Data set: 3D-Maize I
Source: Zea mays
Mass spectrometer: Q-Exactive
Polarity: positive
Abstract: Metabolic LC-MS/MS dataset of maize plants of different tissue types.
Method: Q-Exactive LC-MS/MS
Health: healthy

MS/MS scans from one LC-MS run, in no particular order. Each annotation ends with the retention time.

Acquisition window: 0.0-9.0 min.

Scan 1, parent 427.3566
strong (>30%): 83.086 [C6H11+] 427.357 [precursor]
medium (5-30%): 81.071 [C6H9+] 95.086 [C7H11+] 97.102 [C7H13+] 409.347 [C29H45O+ loss of H2O]
weak (<5%): 84.090 107.087 109.103 123.117 [C9H15+] 147.119 149.135 157.104 159.119 271.206 [C19H27O+]
-> Ion C29H47O2+, likely [M+H]+ of C29H46O2; structure open. Class: Steroids and steroid derivatives. Eluted at 6.3 min.
Structure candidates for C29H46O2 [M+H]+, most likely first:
7-Oxostigmasterol, CCC(C=CC(C)C1CCC2C3C(=O)C=C4CC(O)CCC4(C)C3CCC12C)C(C)C: 0.16
6-Hydroxystigmasta-4,22-dien-3-one, CCC(C=CC(C)C1CCC2C3CC(O)C4=CC(=O)CCC4(C)C3CCC12C)C(C)C: 0.13
CCC(C=CC(C)C1CCC2C3CC(=O)C4CC5OC5CC4(C)C3CCC12C)C(C)C: 0.10
something else: 0.61

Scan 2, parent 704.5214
strong (>30%): 575.503 [C37H67O4+] 576.507
medium (5-30%): 81.071 [C6H9+] 83.086 [C6H11+] 85.102 [C6H13+] 93.070 [C7H9+] 95.086 [C7H11+] 97.102 [C7H13+] 109.102 [C8H13+] 123.117 [C9H15+] 169.026 [C4H10O5P+] 577.510
weak (<5%): 239.237 [C16H31O+]
-> Ion formula C38H75NO8P+; adduct and structure open. Class: Glycerophospholipids. Eluted at 6.2 min.

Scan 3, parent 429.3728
strong (>30%): 165.091 [C10H13O2+] 429.373 [precursor]
medium (5-30%): 95.086 [C7H11+] 109.102 [C8H13+] 149.096 [C10H13O+] 163.112 [C11H15O+] 166.094 167.070 175.112 [C12H15O+] 177.091 [C11H13O2+] 191.107 [C12H15O2+] 201.127 [C14H17O+] 205.122 [C13H17O2+] 219.138 [C14H19O2+]
weak (<5%): 81.071 [C6H9+]
-> Ion formula C29H49O2+; adduct and structure open. Class: Prenol lipids. Eluted at 6.6 min.
Structure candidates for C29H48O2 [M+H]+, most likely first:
Cc1c(C)c2c(c(C)c1O)CCC(C)(C=CCC(C)CCCC(C)CCCC(C)C)O2: 0.26
something else: 0.74

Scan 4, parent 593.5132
strong (>30%): 81.071 [C6H9+] 95.086 [C7H11+] 313.273 [C19H37O3+] 337.274 [C21H37O3+]
medium (5-30%): 83.087 85.102 [C6H13+] 93.071 97.103 109.102 [C8H13+] 121.101 [C9H13+] 123.119 133.103 245.231 263.241 314.277 338.283 575.502 576.507
-> Ion C37H69O5+, likely [M+H]+ of C37H68O5; structure open. Class: Glycerolipids. Eluted at 6.8 min.

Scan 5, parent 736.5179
strong (>30%): 102.068 134.982 736.525 [precursor]
medium (5-30%): 80.055 81.071 87.045 89.060 95.087 117.091 [C6H13O2+] 120.968 124.081 133.088 146.096 164.008 236.149 [C10H22NO5+] 597.498 623.497 624.499 [C40H66NO4+]
-> Level 3: DGTS 35:9 | C45H69NO7 | [M+H]+. Only the total of carbons and double bonds is known. Eluted at 6.6 min.

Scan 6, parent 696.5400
strong (>30%): 262.253 [C18H32N+]
medium (5-30%): 119.086 [C9H11+] 250.253 [C17H32N+] 263.256 280.263 [C18H34NO+] 516.477 [C34H62NO2+] 517.480 518.492
weak (<5%): 81.070 [C6H9+] 94.066 [C6H8N+] 95.086 [C7H11+] 121.101 [C9H13+]
-> Ion C40H74NO8+, likely [M+H]+ of C40H73NO8; structure open. Class: Sphingolipids. Eluted at 6.4 min.

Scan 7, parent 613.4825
strong (>30%): 81.070 [C6H9+] 93.070 [C7H9+] 95.086 [C7H11+] 107.086 [C8H11+] 109.101 [C8H13+] 119.086 [C9H11+] 121.101 [C9H13+] 133.101 [C10H13+] 135.117 [C10H15+] 147.117 [C11H15+] 159.117 [C12H15+] 335.258 [C21H35O3+] 613.482 [precursor]
medium (5-30%): 105.070 [C8H9+] 123.117 [C9H15+] 145.101 [C11H13+] 173.132 [C13H17+] 261.221 [C18H29O+]
-> Ion C39H65O5+, likely [M+H]+ of C39H64O5; structure open. Class: Glycerolipids. Eluted at 6.3 min.

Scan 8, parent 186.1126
strong (>30%): 87.045 [C4H7O2+ loss of C5H9NO] 101.060 [C5H9O2+ loss of C4H7NO] 186.112 [precursor]
medium (5-30%): 88.022 100.076 [C5H10NO+ loss of C4H6O2] 102.063 119.975
weak (<5%): 118.968
-> Ion formula C9H16NO3+; adduct and structure open. Eluted at 6.1 min.

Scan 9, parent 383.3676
strong (>30%): 81.070 [C6H9+] 95.086 [C7H11+] 97.102 [C7H13+] 109.101 [C8H13+] 135.117 [C10H15+] 147.117 [C11H15+] 161.132 [C12H17+] 367.358 383.367 [precursor]
medium (5-30%): 83.086 [C6H11+] 107.086 [C8H11+] 111.117 [C8H15+] 121.101 [C9H13+] 123.117 [C9H15+] 133.101 [C10H13+] 149.133 [C11H17+] 175.148 [C13H19+] 203.182
-> Ion formula C28H47+; adduct and structure open. Class: Steroids and steroid derivatives. Eluted at 6.1 min.
Structure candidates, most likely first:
Campesterol, CC(C)C(C)CCC(C)C1CCC2C3CC=C4CC(O)CCC4(C)C3CCC12C as [M+H-H2O]+: 0.26
6alpha-hydroxycampestanol, CC(C)C(C)CCC(C)C1CCC2C3CC(O)C4CC(O)CCC4(C)C3CCC12C as [M+H-2H2O]+: 0.04
something else: 0.70

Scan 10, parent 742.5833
strong (>30%): 262.253 [C18H32N+]
medium (5-30%): 184.073 250.253 [C17H32N+] 263.256 280.263 [C18H34NO+] 544.509 [C36H66NO2+] 545.512 562.519 [C36H68NO3+]
weak (<5%): 94.066 [C6H8N+] 95.086 [C7H11+] 121.101 [C9H13+] 245.226 [C18H29+] 300.289 [C18H38NO2+] 546.522 563.522 [C40H67O+]
-> [M+H]+ of HexCer 36:2;O3, C42H79NO9. Eluted at 6.8 min.

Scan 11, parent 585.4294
strong (>30%): 81.071 93.070 [C7H9+] 95.086 [C7H11+] 105.070 [C8H9+] 107.086 [C8H11+] 109.102 [C8H13+] 119.086 [C9H11+] 121.101 [C9H13+] 131.086 [C10H11+] 133.101 [C10H13+] 135.119 145.101 [C11H13+] 147.117 [C11H15+] 157.101 [C12H13+] 159.117 [C12H15+] 167.107 171.117 [C13H15+] 173.133 [C13H17+]
-> [M+H]+ of C40H56O3. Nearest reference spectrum Antheraxanthin, CC(C=CC=C(C)C=CC1=C(C)CC(O)CC1(C)C)=CC=CC=C(C)C=CC=C(C)C=CC12OC1(C)CC(O)CC2(C)C; the fit is partial, so an isomer is as likely. Belongs to Lipids and lipid-like molecules > Prenol lipids. Eluted at 6.0 min.

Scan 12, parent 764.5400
strong (>30%): 101.071 103.087 575.503 [C37H67O4+] 576.508
medium (5-30%): 81.070 [C6H9+] 85.077 89.060 95.086 [C7H11+] 101.108 102.069 102.093 102.128 [C6H16N+] 109.102 [C8H13+] 117.091 [C6H13O2+] 123.118 124.083 236.153 577.512
-> The ion is best explained as C40H79NO10P+. Eluted at 6.0 min.

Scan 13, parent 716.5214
strong (>30%): 575.503 [C37H67O4+] 576.507
medium (5-30%): 81.070 [C6H9+] 83.086 [C6H11+] 85.102 [C6H13+] 93.070 [C7H9+] 95.086 [C7H11+] 97.102 [C7H13+] 102.068 107.086 [C8H11+] 109.102 [C8H13+] 123.117 [C9H15+] 184.073 [C5H15NO4P+] 306.279 [C20H36NO+] 577.511 600.508
weak (<5%): 121.101 [C9H13+] 601.511
-> Ion formula C39H75NO8P+; adduct and structure open. Class: Glycerophospholipids. Eluted at 6.0 min.

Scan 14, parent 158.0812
strong (>30%): 86.061 [C4H8NO+ loss of C3H4O2] 158.081 [precursor]
medium (5-30%): 112.076 [C6H10NO+ loss of CH2O2]
weak (<5%): 87.046 87.056 87.065 120.057 133.064 138.068
-> Ion formula C7H12NO3+; adduct and structure open. Eluted at 6.5 min.

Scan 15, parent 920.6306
strong (>30%): 299.258 [C18H35O3+] 337.274 [C21H37O3+] 561.487 [C36H65O4+]
medium (5-30%): 81.070 [C6H9+] 83.086 [C6H11+] 85.029 [C4H5O2+] 89.061 91.041 93.071 95.087 109.101 [C8H13+] 123.118 133.088 263.241 300.262 313.278 338.277 562.491
-> Lipid: DGDG 15:0_18:2 (C48H86O15, [M+NH4]+). Eluted at 6.6 min.
